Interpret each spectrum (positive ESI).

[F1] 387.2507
67.0546 (2)
79.0544 (1)
81.0700 (1)
91.0541 (1)
93.0698 (2)
95.0856 (1)
105.0701 (1)
107.0855 (1)
119.0854 (1)
131.0853 (1)
219.0993 (35) <C11H16NaO3+ loss of C11H20O>
269.1516 (2)
291.1937 (1)
351.2295 (23)
369.2402 (82) <C22H34NaO3+ loss of H2O>
387.2507 (100) <C22H36NaO4+ (precursor)>
What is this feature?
Composition C22H36NaO4+; not identified further. RT = 5.8 min.
Possible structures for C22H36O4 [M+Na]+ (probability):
- 0.14 Ciprostene (calcium salt), CCCCCC(O)C=CC1C(O)CC2(C)CC(=CCCCC(=O)O)CC12
- 0.86 not listed

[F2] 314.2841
67.0545 (22) <C5H7+>
69.0702 (7) <C5H9+>
79.0544 (21) <C6H7+>
81.0700 (27) <C6H9+>
91.0541 (23) <C7H7+>
93.0698 (18) <C7H9+>
95.0855 (17) <C7H11+>
105.0697 (15) <C8H9+>
107.0855 (12) <C8H11+>
117.0697 (15) <C9H9+ loss of C13H27N>
119.0857 (10) <C9H11+ loss of C13H25N>
129.0699 (9) <C10H9+ loss of C12H27N>
131.0853 (23) <C10H11+ loss of C12H25N>
133.1011 (9) <C10H13+ loss of C12H23N>
143.0857 (9) <C11H11+ loss of C11H25N>
145.1011 (16) <C11H13+ loss of C11H23N>
157.1013 (7) <C12H13+ loss of C10H23N>
159.1164 (10) <C12H15+ loss of C10H21N>
171.1169 (6) <C13H15+ loss of C9H21N>
185.1326 (9) <C14H17+ loss of C8H19N>
199.1488 (9) <C15H19+ loss of C7H17N>
314.2844 (100) <C22H36N+ (precursor)>
Which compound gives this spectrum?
Best ion formula, uncertain: C22H36N+. RT = 5.3 min

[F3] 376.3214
55.0547 (6) <C4H7+>
56.0499 (6) <C3H6N+>
67.0546 (19) <C5H7+>
69.0702 (9) <C5H9+>
79.0544 (15) <C6H7+>
81.0701 (23) <C6H9+>
83.0857 (6) <C6H11+>
91.0543 (18) <C7H7+>
93.0699 (18) <C7H9+>
95.0855 (17) <C7H11+>
104.0707 (23) <C4H10NO2+>
105.0699 (14) <C8H9+>
107.0855 (12) <C8H11+>
117.0699 (6) <C9H9+>
119.0859 (10) <C9H11+>
121.1011 (8)
131.0855 (10) <C10H11+>
133.1012 (8) <C10H13+>
145.1013 (7) <C11H13+>
149.0597 (53) <C9H9O2+>
358.3093 (10)
376.3212 (100) <C24H42NO2+ (precursor)>
Identity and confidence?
Composition C24H42NO2+; not identified further. RT = 5.9 min

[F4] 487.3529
67.0545 (33) <C5H7+>
69.0702 (20) <C5H9+>
79.0543 (26) <C6H7+>
81.0701 (36) <C6H9+>
91.0540 (42) <C7H7+>
93.0699 (44) <C7H9+>
95.0854 (37) <C7H11+>
105.0699 (32) <C8H9+>
107.0854 (16) <C8H11+>
117.0696 (35) <C9H9+>
119.0855 (29) <C9H11+>
121.1015 (23)
129.0698 (26) <C10H9+>
131.0854 (39) <C10H11+>
133.1008 (18) <C10H13+>
143.0854 (28) <C11H11+>
145.1013 (32) <C11H13+>
157.1013 (22) <C12H13+>
159.1168 (20) <C12H15+>
171.1165 (16) <C13H15+>
183.1161 (16) <C14H15+>
469.3413 (100) <C29H45N2O3+ loss of H2O>
What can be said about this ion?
Composition C29H47N2O4+; not identified further. RT = 5.3 min

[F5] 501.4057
62.0605 (21) <C2H8NO+>
67.0546 (16) <C5H7+>
72.0447 (8) <C3H6NO+>
74.0603 (25) <C3H8NO+>
79.0544 (18) <C6H7+>
81.0701 (22) <C6H9+>
91.0542 (21) <C7H7+>
93.0699 (19) <C7H9+>
95.0854 (16) <C7H11+>
105.0699 (14) <C8H9+>
107.0855 (13) <C8H11+>
117.0697 (13) <C9H9+>
119.0855 (9) <C9H11+>
131.0856 (18) <C10H11+>
133.1011 (8) <C10H13+>
143.0855 (9) <C11H11+>
145.1010 (12) <C11H13+>
157.1014 (9) <C12H13+>
159.1170 (8) <C12H15+>
171.1165 (8) <C13H15+>
483.3946 (15) <C31H51N2O2+ loss of H2O>
501.4045 (100) <C31H53N2O3+ (precursor)>
Identity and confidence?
Best ion formula, uncertain: C31H53N2O3+. RT = 5.7 min

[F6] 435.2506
67.0546 (62) <C5H7+>
69.0702 (23) <C5H9+>
71.0858 (100) <C5H11+>
79.0544 (20) <C6H7+>
81.0700 (96) <C6H9+>
83.0856 (19) <C6H11+>
93.0699 (30) <C7H9+>
95.0855 (79) <C7H11+>
98.9841 (69) <H4O4P+>
99.0804 (85) <C6H11O+>
107.0855 (28) <C8H11+>
109.1012 (50) <C8H13+>
121.1011 (24)
123.1167 (28) <C9H15+>
127.1116 (25) <C8H15O+>
133.1011 (18) <C10H13+>
147.1167 (20) <C11H15+>
149.1324 (34) <C11H17+>
155.0103 (30) <C3H8O5P+>
173.0209 (48) <C3H10O6P+>
245.2261 (22) <C18H29+ loss of C3H11O7P>
263.2368 (21) <C18H31O+ loss of C3H9O6P>
Annotation?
Ion C21H40O7P+, likely [M+H]+ of C21H39O7P; structure open. Class: Glycerophospholipids. RT = 5.4 min

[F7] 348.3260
55.0547 (1)
57.0704 (2)
58.0656 (12) <C3H8N+>
67.0546 (2) <C5H7+>
69.0702 (2) <C5H9+>
71.0859 (2)
79.0544 (1)
81.0701 (2) <C6H9+>
83.0858 (1)
84.0809 (1)
91.0542 (48) <C7H7+>
93.0699 (1)
95.0856 (1)
97.1011 (1)
105.0699 (1)
120.0555 (1)
141.1274 (2) <C9H17O+>
211.2063 (1)
240.2686 (8) <C16H34N+ loss of C7H8O>
256.2634 (20) <C16H34NO+ loss of C7H8>
284.1133 (1)
348.3261 (100) <C23H42NO+ (precursor)>
Annotation?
Composition C23H42NO+; not identified further. Class: Benzene and substituted derivatives. RT = 5.6 min

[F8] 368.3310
67.0546 (20) <C5H7+>
79.0545 (18) <C6H7+>
81.0700 (26) <C6H9+>
91.0542 (17) <C7H7+>
93.0699 (19) <C7H9+>
95.0855 (24) <C7H11+>
105.0699 (20) <C8H9+>
107.0855 (12) <C8H11+>
117.0699 (12) <C9H9+>
119.0855 (15) <C9H11+>
121.1011 (13)
129.0698 (10) <C10H9+>
131.0854 (25) <C10H11+>
133.1011 (9) <C10H13+>
143.0856 (11) <C11H11+>
145.1013 (26) <C11H13+>
157.1011 (12) <C12H13+>
159.1169 (14) <C12H15+>
171.1168 (15) <C13H15+ loss of C13H27N>
185.1325 (15) <C14H17+ loss of C12H25N>
199.1482 (11) <C15H19+ loss of C11H23N>
368.3311 (100) <C26H42N+ (precursor)>
Which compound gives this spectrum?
Best ion formula, uncertain: C26H42N+. RT = 5.9 min

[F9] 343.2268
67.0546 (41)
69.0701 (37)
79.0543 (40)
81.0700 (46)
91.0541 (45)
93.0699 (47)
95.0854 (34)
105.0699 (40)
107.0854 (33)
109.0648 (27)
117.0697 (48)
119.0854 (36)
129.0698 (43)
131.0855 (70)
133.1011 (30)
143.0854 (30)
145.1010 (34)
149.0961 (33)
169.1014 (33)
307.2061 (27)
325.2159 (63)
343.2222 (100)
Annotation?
No annotation. RT = 5.4 min

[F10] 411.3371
67.0545 (9) <C5H7+>
69.0703 (4) <C5H9+>
79.0546 (7) <C6H7+>
81.0701 (10) <C6H9+>
91.0542 (12) <C7H7+>
93.0699 (9) <C7H9+>
95.0855 (6) <C7H11+>
105.0700 (7) <C8H9+>
107.0859 (4) <C8H11+>
109.1011 (3)
117.0698 (6) <C9H9+>
119.0855 (5) <C9H11+>
121.1014 (3)
129.0694 (3)
131.0853 (6) <C10H11+>
143.0854 (4) <C11H11+>
145.1015 (4) <C11H13+>
157.1012 (4)
159.1171 (3)
195.0030 (4)
393.3265 (100) <C27H41N2+ loss of H2O>
411.3361 (29) <C27H43N2O+ (precursor)>
Best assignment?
Best ion formula, uncertain: C27H43N2O+. RT = 5.5 min.
Possible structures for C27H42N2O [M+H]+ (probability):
- 0.10 OC1CN2CCCCCCC=CCC3=CC4CN5CCCCC=CCCC(C2)(C14)C35
- 0.90 not listed

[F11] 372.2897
67.0546 (29) <C5H7+>
69.0702 (11) <C5H9+>
79.0544 (31) <C6H7+>
81.0700 (34) <C6H9+>
91.0542 (30) <C7H7+>
93.0699 (30) <C7H9+>
95.0855 (30) <C7H11+>
105.0697 (26) <C8H9+>
107.0856 (16) <C8H11+>
109.1011 (10) <C8H13+>
117.0698 (20) <C9H9+>
119.0856 (19) <C9H11+>
121.1011 (11)
129.0694 (16) <C10H9+>
131.0854 (29) <C10H11+>
133.1009 (14) <C10H13+>
143.0855 (14) <C11H11+>
145.1010 (18) <C11H13+>
155.0855 (9) <C12H11+>
157.1010 (15) <C12H13+>
312.2693 (12) <C22H34N+ loss of C2H4O2>
372.2894 (100) <C24H38NO2+ (precursor)>
Which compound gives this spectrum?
Composition C24H38NO2+; not identified further. RT = 5.5 min

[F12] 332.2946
55.0547 (30) <C4H7+>
67.0545 (88) <C5H7+>
69.0702 (32) <C5H9+>
79.0544 (87) <C6H7+>
81.0700 (99) <C6H9+>
91.0542 (100) <C7H7+>
93.0698 (83) <C7H9+>
95.0854 (73) <C7H11+>
105.0698 (67) <C8H9+>
107.0854 (42) <C8H11+>
117.0697 (77) <C9H9+>
119.0854 (54) <C9H11+>
121.1010 (34)
129.0697 (37) <C10H9+>
131.0854 (85) <C10H11+>
143.0854 (40) <C11H11+ loss of C11H27NO>
145.1010 (64) <C11H13+ loss of C11H25NO>
157.1010 (34) <C12H13+ loss of C10H25NO>
159.1167 (42) <C12H15+ loss of C10H23NO>
171.1167 (29) <C13H15+ loss of C9H23NO>
314.2838 (98) <C22H36N+ loss of H2O>
332.2943 (53) <C22H38NO+ (precursor)>
Best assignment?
Composition C22H38NO+; not identified further. RT = 5.3 min

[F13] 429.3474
67.0545 (52) <C5H7+>
69.0701 (35) <C5H9+>
79.0544 (51) <C6H7+>
81.0699 (63) <C6H9+>
91.0542 (65) <C7H7+>
93.0698 (48) <C7H9+>
95.0855 (49) <C7H11+>
105.0697 (46) <C8H9+>
107.0854 (26) <C8H11+>
117.0697 (42) <C9H9+>
119.0855 (35) <C9H11+>
121.1011 (22)
129.0697 (26) <C10H9+>
131.0855 (54) <C10H11+>
133.1009 (20) <C10H13+>
143.0855 (27) <C11H11+>
145.1009 (32) <C11H13+>
157.1010 (24) <C12H13+>
171.1166 (21) <C13H15+>
366.3152 (100) <C26H40N+ loss of CH5NO2>
411.3367 (57) <C27H43N2O+ loss of H2O>
429.3468 (64) <C27H45N2O2+ (precursor)>
Which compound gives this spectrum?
Formula C27H44N2O2 ([M+H]+), rings plus double bonds: 7. No structure assigned. RT = 5.3 min

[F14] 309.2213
81.0700 (10) <C6H9+>
95.0855 (9) <C7H11+>
129.0698 (7) <C10H9+ loss of C12H20O>
141.0695 (9) <C11H9+ loss of C11H20O>
155.0855 (16) <C12H11+ loss of C10H18O>
157.1012 (7) <C12H13+ loss of C10H16O>
167.0853 (7) <C13H11+ loss of C9H18O>
169.1012 (23) <C13H13+ loss of C9H16O>
171.1169 (7) <C13H15+ loss of C9H14O>
181.1012 (7) <C14H13+ loss of C8H16O>
183.1168 (10) <C14H15+ loss of C8H14O>
195.1169 (12) <C15H15+ loss of C7H14O>
197.1324 (28) <C15H17+ loss of C7H12O>
209.1324 (17) <C16H17+ loss of C6H12O>
211.1481 (24) <C16H19+ loss of C6H10O>
221.1327 (17) <C17H17+ loss of C5H12O>
223.1481 (14) <C17H19+ loss of C5H10O>
225.1640 (15) <C17H21+ loss of C5H8O>
235.1485 (8) <C18H19+ loss of C4H10O>
249.1634 (7) <C19H21+ loss of C3H8O>
291.2108 (38) <C22H27+ loss of H2O>
309.2213 (100) <C22H29O+ (precursor)>
Annotation?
Composition C22H29O+; not identified further. RT = 5.5 min

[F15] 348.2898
55.0547 (12) <C4H7+>
58.0655 (16) <C3H8N+>
67.0546 (33) <C5H7+>
69.0702 (12) <C5H9+>
79.0543 (22) <C6H7+>
81.0700 (30) <C6H9+>
83.0856 (7) <C6H11+>
91.0542 (82) <C7H7+>
93.0699 (27) <C7H9+>
95.0854 (25) <C7H11+>
105.0698 (11) <C8H9+>
107.0854 (14) <C8H11+>
109.1011 (8) <C8H13+>
117.0698 (9) <C9H9+>
119.0856 (16) <C9H11+>
121.1011 (11)
131.0854 (10) <C10H11+>
133.1013 (8) <C10H13+>
145.1003 (7) <C11H13+>
149.1320 (6) <C11H17+ loss of C11H21NO2>
256.2632 (24) <C16H34NO+ loss of C6H4O>
348.2891 (100) <C22H38NO2+ (precursor)>
What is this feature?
Composition C22H38NO2+; not identified further. RT = 5.4 min

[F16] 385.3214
55.0547 (6) <C4H7+>
67.0546 (27) <C5H7+>
70.0654 (9) <C4H8N+>
79.0544 (28) <C6H7+>
81.0700 (31) <C6H9+>
91.0542 (26) <C7H7+>
93.0699 (27) <C7H9+>
95.0855 (18) <C7H11+>
98.0601 (6) <C5H8NO+>
105.0699 (20) <C8H9+>
107.0855 (15) <C8H11+>
109.1011 (6) <C8H13+>
117.0698 (10) <C9H9+>
119.0854 (15) <C9H11+>
121.1011 (11)
131.0855 (17) <C10H11+>
133.1011 (10) <C10H13+>
145.1010 (13) <C11H13+>
157.1011 (6) <C12H13+>
159.1169 (8) <C12H15+>
171.1165 (6) <C13H15+>
385.3209 (100) <C25H41N2O+ (precursor)>
Which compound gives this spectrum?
Composition C25H41N2O+; not identified further. Another ion of the same compound would help confirm this. RT = 5.4 min

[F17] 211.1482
55.0547 (1)
67.0547 (3) <C5H7+ loss of C11H12>
69.0702 (1)
79.0543 (1)
81.0700 (8) <C6H9+ loss of C10H10>
83.0857 (2) <C6H11+ loss of C10H8>
91.0542 (2) <C7H7+ loss of C9H12>
93.0699 (1)
95.0856 (5) <C7H11+ loss of C9H8>
117.0699 (6) <C9H9+ loss of C7H10>
128.0618 (2)
129.0699 (24) <C10H9+ loss of C6H10>
131.0855 (5) <C10H11+ loss of C6H8>
141.0699 (11) <C11H9+ loss of C5H10>
143.0856 (18) <C11H11+ loss of C5H8>
145.1012 (1)
155.0855 (11) <C12H11+ loss of C4H8>
157.1011 (2) <C12H13+ loss of C4H6>
169.1013 (37) <C13H13+ loss of C3H6>
183.1168 (8) <C14H15+ loss of C2H4>
209.1329 (2)
211.1482 (100) <C16H19+ (precursor)>
What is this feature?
Composition C16H19+; not identified further. RT = 5.8 min

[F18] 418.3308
55.0547 (9) <C4H7+>
67.0545 (35) <C5H7+>
69.0701 (9) <C5H9+>
79.0544 (30) <C6H7+>
81.0700 (33) <C6H9+>
91.0542 (35) <C7H7+>
93.0698 (34) <C7H9+>
95.0854 (24) <C7H11+>
105.0698 (22) <C8H9+>
107.0855 (14) <C8H11+>
109.1008 (8) <C8H13+>
117.0698 (16) <C9H9+>
119.0854 (18) <C9H11+>
121.1011 (8)
129.0694 (10) <C10H9+>
131.0856 (20) <C10H11+>
133.1012 (9) <C10H13+>
143.0855 (8) <C11H11+>
145.1010 (13) <C11H13+>
382.3109 (9) <C26H40NO+ loss of 2 H2O>
400.3208 (100) <C26H42NO2+ loss of H2O>
418.3316 (17) <C26H44NO3+ (precursor)>
Annotation?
Composition C26H44NO3+; not identified further. RT = 5.3 min

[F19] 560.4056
56.0500 (29) <C3H6N+>
57.0340 (38) <C3H5O+>
67.0547 (32) <C5H7+>
79.0544 (34) <C6H7+>
81.0700 (43) <C6H9+>
91.0543 (45) <C7H7+>
93.0700 (36) <C7H9+>
95.0858 (33) <C7H11+>
104.0706 (100) <C4H10NO2+>
105.0699 (28) <C8H9+>
107.0856 (23) <C8H11+>
117.0700 (21) <C9H9+>
119.0858 (21) <C9H11+>
121.1013 (19)
131.0855 (32) <C10H11+>
132.0656 (41) <C5H10NO3+>
145.1013 (19) <C11H13+>
175.0713 (27) <C6H11N2O4+>
385.3579 (39) <C26H45N2+ loss of C6H9NO5>
457.3436 (37) <C28H45N2O3+ loss of C4H9NO2>
542.3953 (38) <C32H52N3O4+ loss of H2O>
560.4066 (48) <C32H54N3O5+ (precursor)>
Which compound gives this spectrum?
Composition C32H54N3O5+; not identified further. RT = 5.6 min

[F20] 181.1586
55.0547 (27) <C4H7+ loss of C8H14O>
57.0340 (22) <C3H5O+ loss of C9H16>
57.0704 (16) <C4H9+ loss of C8H12O>
67.0546 (48) <C5H7+ loss of C7H14O>
69.0702 (33) <C5H9+ loss of C7H12O>
71.0495 (14) <C4H7O+ loss of C8H14>
79.0544 (31) <C6H7+ loss of C6H14O>
81.0700 (100) <C6H9+ loss of C6H12O>
83.0493 (18) <C5H7O+ loss of C7H14>
83.0857 (56) <C6H11+ loss of C6H10O>
85.0648 (18) <C5H9O+ loss of C7H12>
93.0700 (41) <C7H9+ loss of C5H12O>
95.0856 (72) <C7H11+ loss of C5H10O>
97.0649 (18) <C6H9O+ loss of C6H12>
97.1012 (19) <C7H13+ loss of C5H8O>
107.0855 (41) <C8H11+ loss of C4H10O>
111.0802 (11) <C7H11O+ loss of C5H10>
116.9719 (19)
121.1011 (67)
135.1167 (13) <C10H15+ loss of C2H6O>
163.1482 (65) <C12H19+ loss of H2O>
181.1587 (63) <C12H21O+ (precursor)>
Which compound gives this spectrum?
Composition C12H21O+; not identified further. RT = 5.6 min

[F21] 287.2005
67.0546 (13) <C5H7+>
79.0544 (12) <C6H7+>
81.0701 (18) <C6H9+>
91.0543 (21) <C7H7+ loss of C12H20O2>
93.0699 (21) <C7H9+ loss of C12H18O2>
95.0857 (10) <C7H11+ loss of C12H16O2>
105.0700 (11) <C8H9+ loss of C11H18O2>
117.0699 (26) <C9H9+ loss of C10H18O2>
119.0858 (10) <C9H11+ loss of C10H16O2>
121.1010 (6)
129.0699 (7) <C10H9+ loss of C9H18O2>
131.0855 (35) <C10H11+ loss of C9H16O2>
145.1010 (23) <C11H13+ loss of C8H14O2>
157.1010 (7) <C12H13+ loss of C7H14O2>
159.1167 (21) <C12H15+ loss of C7H12O2>
169.1011 (7) <C13H13+ loss of C6H14O2>
171.1171 (18) <C13H15+ loss of C6H12O2>
173.1326 (14) <C13H17+ loss of C6H10O2>
185.1321 (12) <C14H17+ loss of C5H10O2>
251.1788 (9) <C19H23+ loss of 2 H2O>
269.1899 (11) <C19H25O+ loss of H2O>
287.2004 (100) <C19H27O2+ (precursor)>
What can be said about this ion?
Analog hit: FA 20:5;O | [M+H-H2O]+ | delta -14.0157 | -CH2. Ion formula C19H27O2+. Treat the relationship as a lead only. RT = 5.5 min

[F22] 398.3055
55.0548 (5) <C4H7+>
67.0546 (17) <C5H7+>
69.0703 (5) <C5H9+>
79.0544 (15) <C6H7+>
81.0700 (19) <C6H9+>
91.0542 (18) <C7H7+>
93.0699 (16) <C7H9+>
95.0855 (16) <C7H11+>
105.0699 (15) <C8H9+>
107.0856 (9) <C8H11+>
109.1012 (5) <C8H13+>
117.0698 (9) <C9H9+>
119.0855 (10) <C9H11+>
121.1011 (7)
129.0696 (5) <C10H9+>
131.0855 (14) <C10H11+>
133.1011 (8) <C10H13+>
143.0854 (5) <C11H11+>
145.1011 (8) <C11H13+>
157.1014 (4) <C12H13+>
159.1168 (5) <C12H15+>
398.3053 (100) <C26H40NO2+ (precursor)>
Which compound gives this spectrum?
Composition C26H40NO2+; not identified further. RT = 5.7 min

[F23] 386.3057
55.0547 (14) <C4H7+>
67.0546 (54) <C5H7+>
69.0703 (14) <C5H9+>
79.0544 (50) <C6H7+>
81.0700 (56) <C6H9+>
91.0543 (65) <C7H7+>
93.0699 (52) <C7H9+>
95.0855 (46) <C7H11+>
105.0699 (42) <C8H9+>
107.0855 (25) <C8H11+>
109.1013 (15) <C8H13+>
117.0698 (32) <C9H9+>
119.0856 (40) <C9H11+>
121.1012 (24)
131.0854 (38) <C10H11+>
133.1012 (28) <C10H13+>
135.1165 (13) <C10H15+>
143.0854 (17) <C11H11+>
145.1011 (25) <C11H13+>
157.1010 (14) <C12H13+>
159.1173 (13) <C12H15+>
386.3063 (100) <C25H40NO2+ (precursor)>
Which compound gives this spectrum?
Composition C25H40NO2+; not identified further. RT = 5.7 min

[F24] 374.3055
55.0548 (8) <C4H7+>
67.0546 (25) <C5H7+>
69.0702 (10) <C5H9+>
79.0544 (25) <C6H7+>
81.0701 (29) <C6H9+>
91.0543 (25) <C7H7+>
93.0699 (30) <C7H9+>
95.0856 (24) <C7H11+>
105.0699 (21) <C8H9+>
107.0856 (16) <C8H11+>
109.1012 (8) <C8H13+>
117.0699 (10) <C9H9+>
119.0855 (17) <C9H11+>
121.1011 (12)
129.0699 (6) <C10H9+>
131.0856 (17) <C10H11+>
133.1012 (11) <C10H13+>
135.1167 (6) <C10H15+>
145.1012 (13) <C11H13+>
147.1169 (5) <C11H15+>
159.1169 (7) <C12H15+>
374.3055 (100) <C24H40NO2+ (precursor)>
What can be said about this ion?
Composition C24H40NO2+; not identified further. RT = 5.6 min

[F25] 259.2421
57.0704 (12) <C4H9+>
67.0546 (14) <C5H7+ loss of C14H24>
69.0702 (9) <C5H9+ loss of C14H22>
71.0858 (9) <C5H11+ loss of C14H20>
79.0544 (9) <C6H7+ loss of C13H24>
81.0700 (24) <C6H9+ loss of C13H22>
91.0542 (22) <C7H7+ loss of C12H24>
93.0699 (18) <C7H9+ loss of C12H22>
95.0855 (31) <C7H11+ loss of C12H20>
105.0699 (59) <C8H9+ loss of C11H22>
107.0855 (13) <C8H11+ loss of C11H20>
109.1012 (9) <C8H13+ loss of C11H18>
119.0855 (34) <C9H11+ loss of C10H20>
121.1012 (12)
133.1011 (46) <C10H13+ loss of C9H18>
135.1167 (10) <C10H15+ loss of C9H16>
147.1168 (51) <C11H15+ loss of C8H16>
161.1325 (29) <C12H17+ loss of C7H14>
175.1481 (13) <C13H19+ loss of C6H12>
177.1636 (8) <C13H21+ loss of C6H10>
241.2719 (9)
259.2420 (100) <C19H31+ (precursor)>
Which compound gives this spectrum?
Composition C19H31+; not identified further. RT = 5.9 min

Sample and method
Source given for the study: environmental samples
Mass spectrometer: Q Exactive
Method: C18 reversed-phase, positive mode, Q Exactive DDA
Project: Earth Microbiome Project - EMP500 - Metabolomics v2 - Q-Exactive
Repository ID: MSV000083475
